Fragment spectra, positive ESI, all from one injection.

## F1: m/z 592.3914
89.0599	100	C4H9O2+
133.0861	87	C6H13O3+
99.0806	23	C6H11O+
177.1125	21	C8H17O4+
143.1069	21	C8H15O2+
87.0443	16	C4H7O2+
81.0702	12	C6H9+
187.1332	11	C10H19O3+
575.3649	11	C26H55O13+ loss of NH3
231.1595	7	C12H23O4+
195.1231	5	C8H19O5+
131.0705	5	C6H11O3+
239.1493	4	C10H23O6+
151.0968	4
337.2224	3
107.0704	3
113.0962	3
83.0858	3
275.1855	3
447.3476	2
221.1386	2
381.2487	2
Call: C26H58NO13+; most likely C26H54O13 as [M+NH4]+. No structure assigned. Likely class: Organooxygen compounds. RT 5.4 min.

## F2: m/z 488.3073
117.0548	100	C5H9O3+
89.0599	48	C4H9O2+
133.0862	37	C6H13O3+
99.0806	26	C6H11O+
471.2812	14	C21H43O11+ loss of NH3
177.1124	10	C8H17O4+
143.1068	10	C8H15O2+
87.0442	9	C4H7O2+
81.0702	8	C6H9+
239.1492	7	C10H23O6+
161.0813	6	C7H13O4+
447.3462	4
187.1333	3
453.1778	3
131.0703	3
195.1227	3
223.1178	3
435.1621	3
127.0756	3
315.1232	3
407.1715	2
393.1573	2
Call: C21H46NO11+; most likely C21H42O11 as [M+NH4]+. No structure assigned. RT 5.7 min.

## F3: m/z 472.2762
127.0755	100	C7H11O2+
117.0547	54	C5H9O3+
89.0598	32	C4H9O2+
133.0861	26	C6H13O3+
155.1068	12	C9H15O2+
437.2742	6
177.1124	6	C8H17O4+
161.0813	6	C7H13O4+
83.0493	4	C5H7O+
87.0442	4
99.0442	3
111.0805	3
129.0911	3
437.1861	3
305.1613	2
83.0857	2
Call: C20H42NO11+; most likely C20H38O11 as [M+NH4]+. No structure assigned. RT 5.9 min.

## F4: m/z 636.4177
133.0862	100	C6H13O3+
89.0599	100	C4H9O2+
177.1124	21	C8H17O4+
99.0806	20	C6H11O+
87.0443	15	C4H7O2+
231.1597	13	C12H23O4+
143.1069	10	C8H15O2+
619.3915	7	C28H59O14+ loss of NH3
81.0702	7	C6H9+
131.0706	5	C6H11O3+
195.1231	5	C8H19O5+
113.0962	5	C7H13O+
187.1331	4	C10H19O3+
151.0971	4	C6H15O4+
239.1493	4	C10H23O6+
275.1855	4
447.3499	3
107.0702	3
103.0755	2
381.2477	2
Call: C28H62NO14+; most likely C28H58O14 as [M+NH4]+. No structure assigned. RT 5.6 min.

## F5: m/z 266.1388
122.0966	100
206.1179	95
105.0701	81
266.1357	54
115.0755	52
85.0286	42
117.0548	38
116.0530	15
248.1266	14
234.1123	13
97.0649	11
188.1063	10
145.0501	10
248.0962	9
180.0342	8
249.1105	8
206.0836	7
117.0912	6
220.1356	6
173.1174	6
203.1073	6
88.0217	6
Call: No confident match or formula. RT 5.5 min.

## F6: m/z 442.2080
407.1712	100	C21H27O8+ loss of H2O + NH3
389.1607	75	C21H25O7+ loss of 2 H2O + NH3
361.1657	60	C20H25O6+ loss of CH7NO3
343.1544	59	C20H23O5+ loss of CH9NO4
407.1312	44
329.1389	42	C19H21O5+ loss of C2H11NO4
425.1897	42
375.1451	39	C20H23O7+ loss of CH9NO2
347.1497	37	C19H23O6+ loss of C2H9NO3
379.1806	36
361.1274	35	C19H21O7+ loss of C2H11NO2
301.1434	34	C18H21O4+ loss of C3H11NO5
287.1278	33
379.1335	33
371.1491	32	C21H23O6+ loss of H9NO3
283.1331	31	C18H19O3+ loss of C3H13NO6
393.1604	30
333.1340	29	C18H21O6+ loss of C3H11NO3
315.1227	28	C18H19O5+ loss of C3H13NO4
347.1151	28
357.1338	26	C20H21O6+ loss of CH11NO3
365.1627	26
Call: C21H32NO9+; most likely C21H28O9 as [M+NH4]+. No structure assigned. RT 5.6 min.

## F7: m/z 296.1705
101.0599	100	C5H9O2+ loss of C7H17NO5
117.0548	54	C5H9O3+ loss of C7H17NO4
161.0812	15	C7H13O4+ loss of C5H13NO3
129.0911	5	C7H13O2+ loss of C5H13NO5
87.0443	3
278.1401	2
247.1180	2
Call: C12H26NO7+; most likely C12H22O7 as [M+NH4]+. No structure assigned. RT 5.3 min.

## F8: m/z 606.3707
87.0443	100	C4H7O2+
99.0442	91	C5H7O2+
89.0599	72	C4H9O2+
131.0705	53	C6H11O3+
133.0861	45	C6H13O3+
175.0969	16	C8H15O4+
117.0548	13	C5H9O3+
177.1125	12	C8H17O4+
161.0812	5	C7H13O4+
219.1234	3
589.3434	3
117.0915	3
Call: C26H56NO14+; most likely C26H52O14 as [M+NH4]+. No structure assigned. RT 5.4 min.
Structure candidates for C26H52O14 [M+NH4]+, most likely first: COC(=O)CCOCCOCCOCCOCCOCCOCCOCCOCCOCCOCCOCCO (0.47); something else (0.53)

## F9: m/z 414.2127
115.0756	100	C6H11O2+
379.1760	89	C20H27O7+ loss of H2O + NH3
361.1653	66	C20H25O6+ loss of 2 H2O + NH3
379.1376	64
89.0599	62	C4H9O2+
333.1701	47	C19H25O5+ loss of CH7NO3
351.1444	44	C18H23O7+ loss of C2H9NO
397.1425	40
117.0912	40	C6H13O2+
315.1587	36	C19H23O4+ loss of CH9NO4
301.1436	34	C18H21O4+ loss of C2H11NO4
333.1328	34	C18H21O6+ loss of C2H11NO2
319.1544	32	C18H23O5+ loss of C2H9NO3
319.1178	30	C17H19O6+ loss of C3H13NO2
361.1269	29
343.1544	27	C20H23O5+ loss of H9NO3
287.1284	26	C17H19O4+ loss of C3H13NO4
365.1207	26
397.1873	25	C20H29O8+ loss of NH3
365.1632	25
273.1143	25
103.0754	23	C5H11O2+
Call: C20H32NO8+; most likely C20H28O8 as [M+NH4]+. No structure assigned. RT 5.8 min.

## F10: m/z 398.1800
363.1440	100	C19H23O7+ loss of H2O + NH3
381.1543	74	C19H25O8+ loss of NH3
335.1493	69	C18H23O6+ loss of CH5NO2
317.1386	60	C18H21O5+ loss of CH7NO3
345.1333	52	C19H21O6+ loss of 2 H2O + NH3
345.1707	49
363.1818	48
299.1277	39	C18H19O4+ loss of CH9NO4
303.1228	36	C17H19O5+ loss of C2H9NO3
317.1755	32
349.1289	31	C18H21O7+ loss of CH7NO
271.1331	28	C17H19O3+ loss of C2H9NO5
257.1175	27	C16H17O3+ loss of C3H11NO5
289.1436	26	C17H21O4+ loss of C2H7NO4
398.1815	26	C19H28NO8+ (precursor)
331.1181	24	C18H19O6+ loss of CH9NO2
381.1933	23
229.1235	23	C15H17O2+ loss of C4H11NO6
243.1382	23	C16H19O2+ loss of C3H9NO6
299.1640	22
275.1282	22	C16H19O4+ loss of C3H9NO4
303.1592	21	C18H23O4+ loss of CH5NO4
Call: C19H28NO8+; most likely C19H24O8 as [M+NH4]+. No structure assigned. RT 5.7 min.

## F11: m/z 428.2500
117.0548	100	C5H9O3+
101.0599	49	C5H9O2+
161.0812	12	C7H13O4+
89.0599	9	C4H9O2+
133.0860	5	C6H13O3+
428.2441	4
393.1523	4
129.0912	3
347.1477	2
Call: C18H38NO10+; most likely C18H34O10 as [M+NH4]+. No structure assigned. RT 6.0 min.
Structure candidates for C18H34O10 [M+NH4]+, most likely first: COC(=O)COCCOCCOCCOCCOCCOCCOCC(C)=O (in silico) (0.07); CCOC(=O)CCOCCOCCOCCOCCOCCOCC(=O)OC (0.06); something else (0.87)

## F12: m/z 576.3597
117.0548	100	C5H9O3+
89.0599	69	C4H9O2+
133.0861	52	C6H13O3+
99.0806	25	C6H11O+
177.1123	14	C8H17O4+
559.3339	14	C25H51O13+ loss of NH3
87.0443	11	C4H7O2+
161.0812	8	C7H13O4+
143.1069	7	C8H15O2+
81.0701	7	C6H9+
187.1329	5	C10H19O3+
283.1747	5	C12H27O7+
447.3489	3
131.0705	3
179.0922	3
327.2011	3
239.1492	3
107.0704	2
Call: C25H54NO13+; most likely C25H50O13 as [M+NH4]+. No structure assigned. RT 6.0 min.

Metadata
Source given for the study: environmental samples
MS platform: Q Exactive
Preparation in this study: Water samples extracted by solid-phase extraction (PPL), analyzed by LC-MS/MS on a Q Exactive, positive-mode data-dependent acquisition.
Material: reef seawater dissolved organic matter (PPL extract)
Extract: solid-phase extraction (PPL)
Setting: coral reef, Moorea
Study: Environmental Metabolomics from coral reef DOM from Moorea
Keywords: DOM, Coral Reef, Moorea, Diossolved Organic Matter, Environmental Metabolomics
